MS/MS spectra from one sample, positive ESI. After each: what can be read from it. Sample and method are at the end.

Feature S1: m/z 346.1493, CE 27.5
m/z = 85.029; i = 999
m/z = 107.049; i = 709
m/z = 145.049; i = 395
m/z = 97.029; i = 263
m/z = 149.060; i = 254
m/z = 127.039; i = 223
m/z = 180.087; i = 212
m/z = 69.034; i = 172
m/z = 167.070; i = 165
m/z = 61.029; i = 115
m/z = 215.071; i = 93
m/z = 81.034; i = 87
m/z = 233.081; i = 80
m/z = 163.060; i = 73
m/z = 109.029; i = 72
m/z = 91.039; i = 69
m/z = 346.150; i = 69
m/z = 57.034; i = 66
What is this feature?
Ion formula C15H24NO8+; adduct and structure open. Confidence 1.00.
Peak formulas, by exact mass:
- 346.150 C15H24NO8+ (precursor)
- 233.081 C13H13O4+
- 215.071 C13H11O3+
- 180.087 C6H14NO5+
- 167.070 C9H11O3+
- 163.060 C6H11O5+
- 149.060 C9H9O2+
- 145.049 C6H9O4+
- 127.039 C6H7O3+
- 109.029 C6H5O2+
- 107.049 C7H7O+
- 97.029 C5H5O2+
- 91.039 C3H7O3+
- 85.029 C4H5O2+
- 81.034 C5H5O+
- 69.034 C4H5O+
- 61.029 C2H5O2+
- 57.034 C3H5O+

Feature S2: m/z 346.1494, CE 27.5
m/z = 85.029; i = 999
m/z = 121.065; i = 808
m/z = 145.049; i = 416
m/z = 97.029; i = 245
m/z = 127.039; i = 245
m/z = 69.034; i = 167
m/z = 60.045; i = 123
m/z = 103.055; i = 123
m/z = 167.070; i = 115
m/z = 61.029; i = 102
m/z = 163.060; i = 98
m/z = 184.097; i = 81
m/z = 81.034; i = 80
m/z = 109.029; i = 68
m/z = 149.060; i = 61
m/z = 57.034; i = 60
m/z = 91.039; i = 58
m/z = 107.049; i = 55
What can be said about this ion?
Ion formula C15H24NO8+; adduct and structure open. Confidence 1.00.
Peak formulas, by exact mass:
- 184.097 C9H14NO3+
- 167.070 C9H11O3+
- 163.060 C6H11O5+
- 149.060 C9H9O2+
- 145.049 C6H9O4+
- 127.039 C6H7O3+
- 121.065 C8H9O+
- 109.029 C6H5O2+
- 107.049 C7H7O+
- 103.055 C8H7+
- 97.029 C5H5O2+
- 91.039 C3H7O3+
- 85.029 C4H5O2+
- 81.034 C5H5O+
- 69.034 C4H5O+
- 61.029 C2H5O2+
- 57.034 C3H5O+

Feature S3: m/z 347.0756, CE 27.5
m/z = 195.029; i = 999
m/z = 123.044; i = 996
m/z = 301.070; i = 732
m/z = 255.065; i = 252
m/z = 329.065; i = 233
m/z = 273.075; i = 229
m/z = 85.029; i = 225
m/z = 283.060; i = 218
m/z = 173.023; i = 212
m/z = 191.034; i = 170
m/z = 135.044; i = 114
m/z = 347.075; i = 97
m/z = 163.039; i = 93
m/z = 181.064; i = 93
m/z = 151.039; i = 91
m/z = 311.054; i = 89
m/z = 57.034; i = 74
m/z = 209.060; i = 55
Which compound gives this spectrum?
C17H15O8+; most likely C17H14O8 as [M+H]+. No structure assigned. Confidence 0.98.
Peak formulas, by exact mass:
- 347.075 C17H15O8+ (precursor)
- 329.065 C17H13O7+ (H2O lost)
- 311.054 C17H11O6+ (2 H2O lost)
- 301.070 C16H13O6+ (CH2O2 lost)
- 283.060 C16H11O5+ (CH2O2 + H2O lost)
- 273.075 C15H13O5+ (C2H2O3 lost)
- 255.065 C15H11O4+ (C2H4O4 lost)
- 209.060 C14H9O2+
- 195.029 C9H7O5+
- 191.034 C10H7O4+
- 181.064 C13H9O+
- 163.039 C9H7O3+
- 151.039 C8H7O3+
- 135.044 C8H7O2+
- 123.044 C7H7O2+
- 85.029 C4H5O2+
- 57.034 C3H5O+

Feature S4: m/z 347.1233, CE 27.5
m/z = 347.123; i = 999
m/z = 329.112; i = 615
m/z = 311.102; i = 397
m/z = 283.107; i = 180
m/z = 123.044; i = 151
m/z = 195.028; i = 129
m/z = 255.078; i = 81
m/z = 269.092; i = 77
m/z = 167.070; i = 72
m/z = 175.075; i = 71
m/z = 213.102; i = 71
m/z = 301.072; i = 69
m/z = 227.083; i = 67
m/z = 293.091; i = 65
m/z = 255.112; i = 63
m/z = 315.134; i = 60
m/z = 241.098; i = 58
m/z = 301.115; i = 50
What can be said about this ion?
C17H19N2O6+; most likely C17H18N2O6 as [M+H]+. No structure assigned. Confidence 0.85.
Peak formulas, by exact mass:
- 347.123 C17H19N2O6+ (precursor)
- 329.112 C17H17N2O5+ (H2O lost)
- 311.102 C17H15N2O4+ (2 H2O lost)
- 301.072 C16H13O6+ (CH6N2 lost)
- 293.091 C17H13N2O3+ (3 H2O lost)
- 283.107 C16H15N2O3+ (CH2O2 + H2O lost)
- 269.092 C15H13N2O3+ (C2H6O3 lost)
- 241.098 C14H13N2O2+
- 227.083 C13H11N2O2+
- 213.102 C13H13N2O+
- 195.028 C9H7O5+
- 175.075 C11H11O2+
- 167.070 C9H11O3+
- 123.044 C7H7O2+

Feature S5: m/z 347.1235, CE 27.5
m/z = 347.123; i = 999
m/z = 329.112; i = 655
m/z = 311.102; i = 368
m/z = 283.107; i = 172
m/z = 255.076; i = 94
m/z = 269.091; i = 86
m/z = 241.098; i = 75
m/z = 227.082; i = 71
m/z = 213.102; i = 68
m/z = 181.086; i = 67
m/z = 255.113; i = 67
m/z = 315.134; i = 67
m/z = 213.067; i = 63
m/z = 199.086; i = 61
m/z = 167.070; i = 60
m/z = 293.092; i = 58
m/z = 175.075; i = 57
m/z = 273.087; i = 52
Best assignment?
C17H19N2O6+; most likely C17H18N2O6 as [M+H]+. No structure assigned. Confidence 0.85.
Chance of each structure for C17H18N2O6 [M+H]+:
- O=Cc1cc(CCC(=O)O)c(Cc2[nH]c(C=O)cc2CCC(=O)O)[nH]1, p=0.20
- something else, p=0.80
Peak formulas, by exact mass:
- 347.123 C17H19N2O6+ (precursor)
- 329.112 C17H17N2O5+ (H2O lost)
- 311.102 C17H15N2O4+ (2 H2O lost)
- 293.092 C17H13N2O3+ (3 H2O lost)
- 283.107 C16H15N2O3+ (CH2O2 + H2O lost)
- 273.087 C14H13N2O4+ (C3H6O2 lost)
- 269.091 C15H13N2O3+ (C2H6O3 lost)
- 255.113 C15H15N2O2+ (C2H4O4 lost)
- 255.076 C14H11N2O3+ (C3H8O3 lost)
- 241.098 C14H13N2O2+
- 227.082 C13H11N2O2+
- 213.102 C13H13N2O+
- 213.067 C12H9N2O2+
- 199.086 C12H11N2O+
- 181.086 C10H13O3+
- 175.075 C11H11O2+
- 167.070 C9H11O3+

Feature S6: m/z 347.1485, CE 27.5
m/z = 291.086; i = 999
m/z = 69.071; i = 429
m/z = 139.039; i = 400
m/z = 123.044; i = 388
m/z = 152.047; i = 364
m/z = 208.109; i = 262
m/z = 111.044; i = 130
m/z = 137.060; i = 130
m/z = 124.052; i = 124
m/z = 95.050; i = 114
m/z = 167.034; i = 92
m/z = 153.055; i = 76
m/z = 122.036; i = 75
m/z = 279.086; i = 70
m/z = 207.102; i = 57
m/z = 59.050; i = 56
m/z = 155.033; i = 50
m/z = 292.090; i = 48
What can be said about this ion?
Ion formula C19H23O6+; adduct and structure open. Confidence 1.00.
Peak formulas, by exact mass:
- 291.086 C15H15O6+ (C4H8 lost)
- 279.086 C14H15O6+ (C5H8 lost)
- 208.109 C12H16O3+•
- 207.102 C12H15O3+
- 167.034 C8H7O4+
- 155.033 C7H7O4+
- 153.055 C8H9O3+
- 152.047 C8H8O3+•
- 139.039 C7H7O3+
- 137.060 C8H9O2+
- 124.052 C7H8O2+•
- 123.044 C7H7O2+
- 111.044 C6H7O2+
- 95.050 C6H7O+
- 69.071 C5H9+
- 59.050 C3H7O+

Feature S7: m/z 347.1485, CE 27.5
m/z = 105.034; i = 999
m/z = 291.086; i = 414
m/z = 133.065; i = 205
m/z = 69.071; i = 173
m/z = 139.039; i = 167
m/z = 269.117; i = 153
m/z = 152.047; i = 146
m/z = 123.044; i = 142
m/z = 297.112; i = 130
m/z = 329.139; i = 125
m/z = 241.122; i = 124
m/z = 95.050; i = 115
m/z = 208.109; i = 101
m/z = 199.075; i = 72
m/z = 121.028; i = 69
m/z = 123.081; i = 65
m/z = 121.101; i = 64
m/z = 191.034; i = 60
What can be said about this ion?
Ion formula C19H23O6+; adduct and structure open. Confidence 0.99.
Peak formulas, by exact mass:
- 329.139 C19H21O5+ (H2O lost)
- 297.112 C18H17O4+ (CH6O2 lost)
- 291.086 C15H15O6+ (C4H8 lost)
- 269.117 C17H17O3+ (C2H6O3 lost)
- 241.122 C16H17O2+
- 208.109 C12H16O3+•
- 199.075 C13H11O2+
- 191.034 C10H7O4+
- 152.047 C8H8O3+•
- 139.039 C7H7O3+
- 133.065 C9H9O+
- 123.081 C8H11O+
- 123.044 C7H7O2+
- 121.101 C9H13+
- 121.028 C7H5O2+
- 105.034 C7H5O+
- 95.050 C6H7O+
- 69.071 C5H9+

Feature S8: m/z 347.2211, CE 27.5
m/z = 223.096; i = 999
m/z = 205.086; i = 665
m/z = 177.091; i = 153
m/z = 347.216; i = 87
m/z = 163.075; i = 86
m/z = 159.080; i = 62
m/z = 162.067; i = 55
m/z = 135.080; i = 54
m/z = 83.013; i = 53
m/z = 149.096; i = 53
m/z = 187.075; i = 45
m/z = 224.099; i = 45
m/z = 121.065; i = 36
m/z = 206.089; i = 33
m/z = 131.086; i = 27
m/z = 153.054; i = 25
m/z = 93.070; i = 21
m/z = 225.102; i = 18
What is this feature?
C21H31O4+; most likely C21H30O4 as [M+H]+. No structure assigned. Confidence 0.94.
Peak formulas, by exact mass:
- 223.096 C12H15O4+
- 205.086 C12H13O3+
- 187.075 C12H11O2+
- 177.091 C11H13O2+
- 163.075 C10H11O2+
- 159.080 C11H11O+
- 149.096 C10H13O+
- 135.080 C9H11O+
- 83.013 C4H3O2+

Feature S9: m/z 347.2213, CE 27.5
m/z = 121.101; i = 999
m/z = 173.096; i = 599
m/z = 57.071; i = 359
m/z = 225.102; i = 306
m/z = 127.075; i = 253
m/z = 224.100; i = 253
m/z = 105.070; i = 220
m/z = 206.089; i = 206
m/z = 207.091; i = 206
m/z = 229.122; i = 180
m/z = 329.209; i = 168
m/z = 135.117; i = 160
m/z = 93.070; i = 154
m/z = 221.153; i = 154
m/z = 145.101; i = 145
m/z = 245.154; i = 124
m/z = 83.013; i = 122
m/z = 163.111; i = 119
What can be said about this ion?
Ion formula C21H31O4+; adduct and structure open. Confidence 1.00.
Peak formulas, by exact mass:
- 245.154 C16H21O2+
- 229.122 C15H17O2+
- 221.153 C14H21O2+
- 173.096 C12H13O+
- 163.111 C11H15O+
- 145.101 C11H13+
- 135.117 C10H15+
- 127.075 C7H11O2+
- 121.101 C9H13+
- 105.070 C8H9+
- 93.070 C7H9+
- 83.013 C4H3O2+
- 57.071 C4H9+

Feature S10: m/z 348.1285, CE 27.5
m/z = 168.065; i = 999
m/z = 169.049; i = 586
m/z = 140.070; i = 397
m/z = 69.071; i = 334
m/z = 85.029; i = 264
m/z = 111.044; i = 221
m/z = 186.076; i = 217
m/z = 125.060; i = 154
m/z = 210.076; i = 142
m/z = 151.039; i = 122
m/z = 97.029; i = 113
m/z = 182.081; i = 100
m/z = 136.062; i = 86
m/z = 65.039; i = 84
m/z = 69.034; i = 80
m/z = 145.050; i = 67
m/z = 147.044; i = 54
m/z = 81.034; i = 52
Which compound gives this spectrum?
Ion formula C14H22NO9+; adduct and structure open. Confidence 0.94.
Peak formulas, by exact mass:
- 210.076 C10H12NO4+
- 186.076 C8H12NO4+
- 182.081 C9H12NO3+
- 169.049 C8H9O4+
- 168.065 C8H10NO3+
- 151.039 C8H7O3+
- 147.044 C9H7O2+
- 145.050 C6H9O4+
- 140.070 C7H10NO2+
- 125.060 C7H9O2+
- 111.044 C6H7O2+
- 97.029 C5H5O2+
- 85.029 C4H5O2+
- 81.034 C5H5O+
- 69.071 C5H9+
- 69.034 C4H5O+
- 65.039 C5H5+

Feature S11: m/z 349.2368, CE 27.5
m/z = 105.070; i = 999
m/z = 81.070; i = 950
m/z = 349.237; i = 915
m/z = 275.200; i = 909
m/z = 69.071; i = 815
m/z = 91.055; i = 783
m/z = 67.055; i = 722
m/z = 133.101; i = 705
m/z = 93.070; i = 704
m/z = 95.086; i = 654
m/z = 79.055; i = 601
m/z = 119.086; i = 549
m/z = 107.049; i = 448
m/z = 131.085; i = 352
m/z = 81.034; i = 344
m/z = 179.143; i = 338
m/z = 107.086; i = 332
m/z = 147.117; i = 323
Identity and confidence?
Ion formula C21H33O4+; adduct and structure open. Confidence 1.00.
Chance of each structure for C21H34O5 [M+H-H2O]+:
- CCC=CCC1C(=O)C=CC1CCCCCCCC(=O)OCC(O)CO, p=0.38
- something else, p=0.62
Peak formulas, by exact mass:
- 349.237 C21H33O4+ (precursor)
- 275.200 C18H27O2+ (C3H6O2 lost)
- 179.143 C12H19O+
- 147.117 C11H15+
- 133.101 C10H13+
- 131.085 C10H11+
- 119.086 C9H11+
- 107.086 C8H11+
- 107.049 C7H7O+
- 105.070 C8H9+
- 95.086 C7H11+
- 93.070 C7H9+
- 91.055 C7H7+
- 81.070 C6H9+
- 81.034 C5H5O+
- 79.055 C6H7+
- 69.071 C5H9+
- 67.055 C5H7+

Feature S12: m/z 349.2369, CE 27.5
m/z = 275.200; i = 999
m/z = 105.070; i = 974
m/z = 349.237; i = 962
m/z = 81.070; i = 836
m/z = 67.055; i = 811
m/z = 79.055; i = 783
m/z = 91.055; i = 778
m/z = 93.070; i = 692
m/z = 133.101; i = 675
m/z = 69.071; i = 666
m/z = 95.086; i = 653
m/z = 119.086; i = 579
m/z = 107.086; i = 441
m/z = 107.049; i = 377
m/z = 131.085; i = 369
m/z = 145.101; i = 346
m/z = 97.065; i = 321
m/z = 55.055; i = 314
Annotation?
Ion formula C21H33O4+; adduct and structure open. Confidence 1.00.
Chance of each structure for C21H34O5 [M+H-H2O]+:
- CCC=CCC1C(=O)C=CC1CCCCCCCC(=O)OCC(O)CO, p=0.38
- something else, p=0.62
Peak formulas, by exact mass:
- 349.237 C21H33O4+ (precursor)
- 275.200 C18H27O2+ (C3H6O2 lost)
- 145.101 C11H13+
- 133.101 C10H13+
- 131.085 C10H11+
- 119.086 C9H11+
- 107.086 C8H11+
- 107.049 C7H7O+
- 105.070 C8H9+
- 97.065 C6H9O+
- 95.086 C7H11+
- 93.070 C7H9+
- 91.055 C7H7+
- 81.070 C6H9+
- 79.055 C6H7+
- 69.071 C5H9+
- 67.055 C5H7+
- 55.055 C4H7+

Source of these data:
Species named by the depositors: Hypericum longistylum
Acquired on: Q Exactive
Title: Reference metabolome of Hypericum longistylum, several tissues, redundant spectra removed
